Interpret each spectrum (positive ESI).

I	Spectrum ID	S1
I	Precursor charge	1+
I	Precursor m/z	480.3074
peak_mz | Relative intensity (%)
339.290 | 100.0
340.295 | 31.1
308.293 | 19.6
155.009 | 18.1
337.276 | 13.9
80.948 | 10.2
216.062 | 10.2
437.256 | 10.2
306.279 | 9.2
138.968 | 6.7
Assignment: LPE 18:1, C23H46NO7P, [M+H]+; lysophosphatidylethanolamine by its class-specific fragments. The chain is known only by its carbons and double bonds. tR 6.3 min.
Assigned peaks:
- 339.290 C21H39O3+
- 308.293 C20H38NO+
- 306.279 C20H36NO+
- 216.062 C5H15NO6P+

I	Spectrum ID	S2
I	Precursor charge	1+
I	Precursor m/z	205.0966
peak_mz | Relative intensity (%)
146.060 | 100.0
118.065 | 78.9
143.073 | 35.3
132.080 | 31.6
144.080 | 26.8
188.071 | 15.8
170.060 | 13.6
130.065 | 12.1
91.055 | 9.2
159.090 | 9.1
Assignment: [M+H]+ of Tryptophan (C11H12N2O2); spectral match. c12ccccc1c(CC(N)C(=O)O)c[nH]2. tR 2.0 min.
Assigned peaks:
- 188.071 C11H10NO2+ (NH3 lost)
- 170.060 C11H8NO+ (H2O + NH3 lost)
- 146.060 C9H8NO+ (C2H5NO lost)
- 144.080 C10H10N+ (CH3NO2 lost)
- 143.073 C10H9N+•
- 132.080 C9H10N+ (*Cc1c[nH]c2ccccc12)
- 130.065 C9H8N+ indolylmethyl (quinolinium)
- 118.065 C8H8N+ (*c1c[nH]c2ccccc12)
- 91.055 C7H7+

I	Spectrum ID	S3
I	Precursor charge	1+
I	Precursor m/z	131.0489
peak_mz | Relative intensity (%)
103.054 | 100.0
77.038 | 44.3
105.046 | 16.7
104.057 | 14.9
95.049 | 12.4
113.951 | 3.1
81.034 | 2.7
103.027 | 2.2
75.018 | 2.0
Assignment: The ion is C9H7O+. tR 1.1 min.
Assigned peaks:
- 103.054 C8H7+ (CO lost)
- 77.038 C6H5+ (C3H2O lost)

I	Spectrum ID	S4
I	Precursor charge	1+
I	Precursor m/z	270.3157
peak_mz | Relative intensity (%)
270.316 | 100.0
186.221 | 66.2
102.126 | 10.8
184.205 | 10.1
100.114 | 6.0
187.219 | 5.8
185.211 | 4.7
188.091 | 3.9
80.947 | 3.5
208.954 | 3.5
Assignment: The ion is C18H40N+. tR 5.2 min.
Assigned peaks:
- 270.316 C18H40N+ precursor
- 186.221 C12H28N+ (C6H12 lost)
- 184.205 C12H26N+ (C6H14 lost)

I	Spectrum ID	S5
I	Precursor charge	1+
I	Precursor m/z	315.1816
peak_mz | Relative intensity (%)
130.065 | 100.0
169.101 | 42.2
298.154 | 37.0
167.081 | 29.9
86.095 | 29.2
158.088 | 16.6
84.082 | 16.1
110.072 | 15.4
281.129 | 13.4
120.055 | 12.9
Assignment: Ion C17H23N4O2+, likely [M+H]+ of C17H22N4O2; structure open. tR 1.7 min.
Assigned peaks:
- 298.154 C17H20N3O2+ (NH3 lost)
- 169.101 C13H13+
- 167.081 C8H11N2O2+
- 130.065 C9H8N+
- 120.055 C6H6N3+
- 110.072 C5H8N3+

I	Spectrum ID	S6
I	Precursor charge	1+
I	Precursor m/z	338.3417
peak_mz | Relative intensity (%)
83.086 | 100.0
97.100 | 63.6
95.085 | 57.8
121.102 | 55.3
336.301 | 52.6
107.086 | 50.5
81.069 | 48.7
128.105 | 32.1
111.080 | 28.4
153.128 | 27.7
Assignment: The ion is C22H44NO+. tR 6.3 min.
Assigned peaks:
- 121.102 C9H13+
- 111.080 C7H11O+
- 107.086 C8H11+
- 97.100 C7H13+
- 95.085 C7H11+
- 83.086 C6H11+

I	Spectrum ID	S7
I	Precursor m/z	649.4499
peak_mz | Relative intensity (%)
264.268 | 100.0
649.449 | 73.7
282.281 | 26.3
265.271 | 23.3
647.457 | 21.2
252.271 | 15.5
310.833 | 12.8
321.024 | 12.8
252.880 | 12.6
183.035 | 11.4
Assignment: Unknown. tR 6.7 min.

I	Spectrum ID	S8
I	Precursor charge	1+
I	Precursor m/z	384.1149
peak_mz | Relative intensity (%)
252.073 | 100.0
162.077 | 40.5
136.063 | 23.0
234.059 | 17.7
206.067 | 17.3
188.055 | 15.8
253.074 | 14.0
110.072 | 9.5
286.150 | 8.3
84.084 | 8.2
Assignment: Level 3: C14H17N5O8 | [M+H]+ | S-N6-succinyladenosine or isomer | O=C(O)CC(Nc1ncnc2c1ncn2C1OC(CO)C(O)C1O)C(=O)O. tR 1.9 min.
Assigned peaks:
- 252.073 C9H10N5O4+
- 234.059 C6H10N4O6+•
- 188.055 C7H10NO5+
- 162.077 C7H8N5+
- 136.063 C7H8N2O+•

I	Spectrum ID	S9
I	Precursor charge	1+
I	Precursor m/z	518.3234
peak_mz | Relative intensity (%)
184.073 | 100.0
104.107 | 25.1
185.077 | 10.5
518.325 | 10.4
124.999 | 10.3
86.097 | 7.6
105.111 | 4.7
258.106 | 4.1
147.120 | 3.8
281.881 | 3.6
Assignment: lysophosphatidylcholine; LPC 18:3; C26H48NO7P; [M+H]+. tR 5.7 min.
Assigned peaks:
- 518.325 C26H49NO7P+ precursor
- 184.073 C5H15NO4P+
- 104.107 C5H14NO+
- 86.097 C5H12N+

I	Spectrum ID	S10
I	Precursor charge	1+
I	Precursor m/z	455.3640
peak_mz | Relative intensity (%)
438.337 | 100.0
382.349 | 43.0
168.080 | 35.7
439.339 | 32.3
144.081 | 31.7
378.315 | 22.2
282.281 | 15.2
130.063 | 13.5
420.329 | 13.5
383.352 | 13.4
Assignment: Ion C29H47N2O2+, likely [M+H]+ of C29H46N2O2; structure open. tR 6.6 min.
Structure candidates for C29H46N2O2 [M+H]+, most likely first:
- CCCCCCCCCCCCCCCCCC1NC(C(=O)O)Cc2c1[nH]c1ccccc21 (in silico) (0.20)
- other (0.80)
Assigned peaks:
- 438.337 C29H44NO2+ (NH3 lost)
- 382.349 C27H44N+ (C2H3NO2 lost)
- 378.315 C27H40N+ (C2H7NO2 lost)
- 282.281 C18H36NO+
- 168.080 C12H10N+
- 144.081 C10H10N+

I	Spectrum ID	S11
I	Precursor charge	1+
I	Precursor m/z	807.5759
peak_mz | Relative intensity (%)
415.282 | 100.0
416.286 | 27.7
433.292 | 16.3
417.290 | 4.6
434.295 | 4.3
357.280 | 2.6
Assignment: The ion is C48H80NaO8+. tR 5.9 min.

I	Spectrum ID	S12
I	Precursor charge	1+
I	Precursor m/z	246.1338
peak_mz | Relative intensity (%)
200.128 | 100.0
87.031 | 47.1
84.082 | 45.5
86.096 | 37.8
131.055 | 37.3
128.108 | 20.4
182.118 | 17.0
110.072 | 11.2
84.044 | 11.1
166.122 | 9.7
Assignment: The ion is C11H20NO5+. tR 0.9 min.
Assigned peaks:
- 200.128 C10H18NO3+ (CH2O2 lost)
- 182.118 C10H16NO2+ (CH2O2 + H2O lost)
- 166.122 C10H16NO+ (CH4O4 lost)
- 128.108 C7H14NO+
- 86.096 C5H12N+
- 84.044 C4H6NO+

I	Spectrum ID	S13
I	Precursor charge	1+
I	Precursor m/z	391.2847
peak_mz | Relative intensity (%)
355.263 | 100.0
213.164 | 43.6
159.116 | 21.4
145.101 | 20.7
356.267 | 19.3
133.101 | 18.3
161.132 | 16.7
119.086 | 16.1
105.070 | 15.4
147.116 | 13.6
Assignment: [M+H-H2O]+ of cholic acid (C24H40O5); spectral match. CC(CCC(=O)O)C1CCC2C3C(O)CC4CC(O)CCC4(C)C3CC(O)C12C Ambiguous: CC(CCC(=O)O)C1CCC2(O)C3C(O)CC4CC(O)CCC4(C)C3CCC12C fits too. tR 4.9 min.
Assigned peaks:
- 355.263 C24H35O2+ (2 H2O lost)
- 213.164 C16H21+
- 161.132 C12H17+
- 159.116 C12H15+
- 147.116 C11H15+
- 145.101 C11H13+
- 133.101 C10H13+
- 119.086 C9H11+
- 105.070 C8H9+

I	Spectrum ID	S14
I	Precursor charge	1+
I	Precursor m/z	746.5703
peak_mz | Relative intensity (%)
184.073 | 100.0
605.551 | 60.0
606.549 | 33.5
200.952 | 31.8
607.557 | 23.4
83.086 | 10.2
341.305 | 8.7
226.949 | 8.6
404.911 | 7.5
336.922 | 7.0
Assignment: The ion is C41H81NO8P+. tR 6.8 min.
Assigned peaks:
- 605.551 C39H73O4+
- 341.305 C21H41O3+
- 184.073 C5H15NO4P+
- 83.086 C6H11+

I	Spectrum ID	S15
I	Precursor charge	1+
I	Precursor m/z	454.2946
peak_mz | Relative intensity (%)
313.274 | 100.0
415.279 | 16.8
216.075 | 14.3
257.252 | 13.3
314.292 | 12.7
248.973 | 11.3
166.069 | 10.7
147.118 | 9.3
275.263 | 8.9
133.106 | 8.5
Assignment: Fragments are those of a lysophosphatidylethanolamine. Mass fits LPE 16:0, C21H44NO7P, as [M+H]+. Branching and the place of the chain on the backbone are not determined. tR 6.1 min.
Assigned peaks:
- 313.274 C19H37O3+

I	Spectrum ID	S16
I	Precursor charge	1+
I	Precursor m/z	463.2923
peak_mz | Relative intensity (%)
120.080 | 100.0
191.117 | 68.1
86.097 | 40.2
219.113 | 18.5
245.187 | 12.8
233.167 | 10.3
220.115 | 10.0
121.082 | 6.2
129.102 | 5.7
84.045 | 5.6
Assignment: Ion C24H39N4O5+, likely [M+H]+ of C24H38N4O5; structure open. tR 3.0 min.
Structure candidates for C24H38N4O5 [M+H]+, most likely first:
- CC(C)CC(NC(=O)C(CC(C)C)NC(=O)C(Cc1ccccc1)NC(=O)C(C)N)C(=O)O (in silico) (0.14)
- CCC(C)C(NC(=O)C(CC(C)C)NC(=O)C(Cc1ccccc1)NC(=O)C(C)N)C(=O)O (in silico) (0.04)
- other (0.82)
Assigned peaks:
- 245.187 C12H25N2O3+
- 219.113 C12H15N2O2+
- 129.102 C6H13N2O+
- 120.080 C8H10N+
- 86.097 C5H12N+
- 84.045 C4H6NO+

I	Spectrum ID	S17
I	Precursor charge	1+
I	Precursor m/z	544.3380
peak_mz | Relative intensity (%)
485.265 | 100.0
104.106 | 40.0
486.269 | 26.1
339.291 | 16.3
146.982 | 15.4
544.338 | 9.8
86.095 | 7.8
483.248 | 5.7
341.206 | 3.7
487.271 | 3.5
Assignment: Tentative: LPC 18:1 (C26H52NO7P, [M+Na]+). tR 6.3 min.
Assigned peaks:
- 544.338 C26H52NNaO7P+ precursor
- 485.265 C23H43NaO7P+ (C3H9N lost)
- 146.982 C2H5NaO4P+
- 104.106 C5H14NO+
- 86.095 C5H12N+

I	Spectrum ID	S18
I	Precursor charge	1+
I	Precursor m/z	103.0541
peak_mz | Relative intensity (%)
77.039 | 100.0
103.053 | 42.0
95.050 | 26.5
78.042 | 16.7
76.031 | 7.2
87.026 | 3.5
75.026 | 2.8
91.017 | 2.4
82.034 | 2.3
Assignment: The ion is C8H7+. tR 1.1 min.
Assigned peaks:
- 103.053 C8H7+ precursor
- 77.039 C6H5+ (C2H2 lost)

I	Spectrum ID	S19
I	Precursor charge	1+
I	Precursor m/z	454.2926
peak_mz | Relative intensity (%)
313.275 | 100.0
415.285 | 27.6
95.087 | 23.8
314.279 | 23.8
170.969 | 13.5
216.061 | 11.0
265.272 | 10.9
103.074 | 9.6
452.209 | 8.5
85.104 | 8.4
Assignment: Lipid: LPE 16:0 (C21H44NO7P, [M+H]+). The spectrum gives chain length, not branching or attachment site. tR 6.1 min.
Assigned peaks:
- 313.275 C19H37O3+
- 170.969 C2H4O7P+

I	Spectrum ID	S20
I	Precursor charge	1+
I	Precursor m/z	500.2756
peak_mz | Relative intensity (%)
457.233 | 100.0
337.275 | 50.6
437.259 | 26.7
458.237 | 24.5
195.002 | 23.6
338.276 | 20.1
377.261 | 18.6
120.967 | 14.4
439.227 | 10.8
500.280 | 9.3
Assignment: Ion C23H44NNaO7P+, likely [M+Na]+ of C23H44NO7P; structure open. Class: Glycerophospholipids. tR 6.0 min.
Assigned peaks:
- 500.280 C23H44NNaO7P+ precursor
- 457.233 C21H39NaO7P+ (C2H5N lost)
- 337.275 C21H37O3+
- 195.002 C3H9NaO6P+

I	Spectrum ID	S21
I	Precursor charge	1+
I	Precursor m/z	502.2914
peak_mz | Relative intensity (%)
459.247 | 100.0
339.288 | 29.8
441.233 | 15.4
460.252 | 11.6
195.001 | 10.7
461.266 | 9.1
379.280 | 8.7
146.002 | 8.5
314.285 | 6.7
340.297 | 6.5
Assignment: Ion C23H46NNaO7P+, likely [M+Na]+ of C23H46NO7P; structure open. tR 6.3 min.
Assigned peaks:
- 459.247 C21H41NaO7P+ (C2H5N lost)
- 379.280 C21H40NaO4+
- 314.285 C22H36N+

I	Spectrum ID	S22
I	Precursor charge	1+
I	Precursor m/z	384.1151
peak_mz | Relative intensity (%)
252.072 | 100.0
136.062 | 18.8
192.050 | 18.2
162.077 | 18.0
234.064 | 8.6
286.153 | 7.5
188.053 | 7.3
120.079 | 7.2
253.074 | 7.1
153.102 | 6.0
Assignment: Tentative: S-N6-succinyladenosine (C14H17N5O8, [M+H]+), O=C(O)CC(Nc1ncnc2c1ncn2C1OC(CO)C(O)C1O)C(=O)O, or a close isomer. tR 1.9 min.
Assigned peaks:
- 252.072 C9H10N5O4+
- 192.050 C6H10NO6+
- 162.077 C7H8N5+
- 136.062 C5H6N5+

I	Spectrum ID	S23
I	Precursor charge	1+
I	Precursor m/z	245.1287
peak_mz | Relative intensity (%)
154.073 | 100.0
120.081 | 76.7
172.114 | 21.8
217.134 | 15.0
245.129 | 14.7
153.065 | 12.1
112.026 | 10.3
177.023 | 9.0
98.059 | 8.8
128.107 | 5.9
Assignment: The ion is C14H17N2O2+. Class: Carboxylic acids and derivatives. tR 2.7 min.
Assigned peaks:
- 245.129 C14H17N2O2+ precursor
- 217.134 C13H17N2O+ (CO lost)
- 154.073 C7H10N2O2+•
- 153.065 C7H9N2O2+ (C7H8 lost)
- 120.081 C8H10N+

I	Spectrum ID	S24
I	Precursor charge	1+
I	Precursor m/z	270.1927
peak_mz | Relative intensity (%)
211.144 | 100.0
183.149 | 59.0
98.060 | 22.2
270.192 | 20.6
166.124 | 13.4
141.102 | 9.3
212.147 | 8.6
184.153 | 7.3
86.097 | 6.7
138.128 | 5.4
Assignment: Ion C12H24N5O2+, likely [M+H]+ of C12H23N5O2; structure open. tR 1.8 min.
Structure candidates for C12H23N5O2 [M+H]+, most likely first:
- cyclo(L-Leu-Arg), CC(C)CC1NC(=O)C(CCCNC(=N)N)NC1=O (0.44)
- CCC(C)C1NC(=O)C(CCCNC(=N)N)NC1=O (in silico) (0.07)
- other (0.49)
Assigned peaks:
- 270.192 C12H24N5O2+ precursor
- 211.144 C11H19N2O2+ (CH5N3 lost)
- 183.149 C10H19N2O+ (C2H5N3O lost)
- 166.124 C10H16NO+
- 141.102 C7H13N2O+
- 138.128 C9H16N+
- 98.060 C5H8NO+
- 86.097 C5H12N+

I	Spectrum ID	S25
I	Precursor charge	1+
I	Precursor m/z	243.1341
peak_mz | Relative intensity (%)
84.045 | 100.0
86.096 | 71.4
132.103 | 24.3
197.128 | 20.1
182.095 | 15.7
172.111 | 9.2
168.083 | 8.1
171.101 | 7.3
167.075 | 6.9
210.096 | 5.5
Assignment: The ion is C11H19N2O4+. Class: Carboxylic acids and derivatives. tR 2.5 min.
Assigned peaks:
- 197.128 C10H17N2O2+ (CH2O2 lost)
- 182.095 C10H14O3+•
- 171.101 C9H15O3+ (C2H4N2O lost)
- 132.103 C6H14NO2+
- 86.096 C5H12N+
- 84.045 C4H6NO+

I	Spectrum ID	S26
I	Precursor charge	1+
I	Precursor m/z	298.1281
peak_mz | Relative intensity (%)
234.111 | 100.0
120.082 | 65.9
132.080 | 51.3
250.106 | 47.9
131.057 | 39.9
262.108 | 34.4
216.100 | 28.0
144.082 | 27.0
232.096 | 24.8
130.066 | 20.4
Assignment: Ion C14H20NO6+, likely [M+H]+ of C14H19NO6; structure open. Class: Carboxylic acids and derivatives. tR 1.4 min.
Structure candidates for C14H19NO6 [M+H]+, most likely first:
- O=C(O)C(Cc1ccccc1)NCC(=O)C(O)C(O)CO (0.22)
- O=C(O)C(Cc1ccccc1)NCC1(O)OCC(O)C1O (0.10)
- O=CC(NC(Cc1ccccc1)C(=O)O)C(O)C(O)CO (in silico) (0.03)
- other (0.65)
Assigned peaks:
- 262.108 C14H16NO4+ (2 H2O lost)
- 250.106 C13H16NO4+ (CH4O2 lost)
- 232.096 C13H14NO3+ (CH6O3 lost)
- 132.080 C9H10N+
- 130.066 C9H8N+

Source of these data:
Species: Cutibacterium acnes
Acquired on: maXis
Medium: fecal culture medium with bile salts
Method: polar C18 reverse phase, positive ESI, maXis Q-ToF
Extract: methanol
Material: bacterial culture
Strain: Propionibacterium acnes HL045PA1
Time: 72 h anaerobic incubation
Project: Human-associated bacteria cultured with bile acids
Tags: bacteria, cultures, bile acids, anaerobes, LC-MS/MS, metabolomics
